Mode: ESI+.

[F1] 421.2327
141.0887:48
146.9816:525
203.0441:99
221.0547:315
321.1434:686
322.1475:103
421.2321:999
The ion is C18H39NaO7P+. Retention 6.8 min.
Annotated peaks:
421.2321 C18H39NaO7P+ precursor
321.1434 C12H27NaO6P+ (C6H12O lost)
221.0547 C6H15NaO5P+
203.0441 C6H13NaO4P+
146.9816 C2H5NaO4P+
141.0887 C6H14NaO2+

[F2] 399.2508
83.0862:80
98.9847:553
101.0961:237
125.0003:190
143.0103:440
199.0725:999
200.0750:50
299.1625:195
Tentative: Tri(butoxyethyl)phosphate (C18H39O7P, [M+H]+), C(CC)COCCOP(=O)(OCCOCCCC)OCCOCCCC, or a close isomer. Retention 6.8 min.
Annotated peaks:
299.1625 C12H28O6P+ (C6H12O lost)
199.0725 C6H16O5P+
143.0103 C2H8O5P+
125.0003 C2H6O4P+
101.0961 C6H13O+
98.9847 H4O4P+
83.0862 C6H11+

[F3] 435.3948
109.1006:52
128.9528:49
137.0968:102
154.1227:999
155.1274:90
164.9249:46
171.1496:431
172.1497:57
The ion is C27H51N2O2+. Retention 7.7 min.
Annotated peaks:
171.1496 C9H19N2O+
154.1227 C9H16NO+
137.0968 C9H13O+
109.1006 C8H13+

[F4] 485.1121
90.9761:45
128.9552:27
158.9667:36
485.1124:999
The ion is C23H21F3N2NaO3S+. Another ion of the same compound would help confirm this. Retention 7.7 min.

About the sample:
Source given for the study: Marine Sediment
Mass spectrometer: impact
Method: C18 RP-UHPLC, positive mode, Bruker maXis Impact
Material: marine reef sediment
Extract: 50% methanol
Data set: SEED Sediment Samples Dec 2018
Keywords: Marine Sediment, Reef, Soil
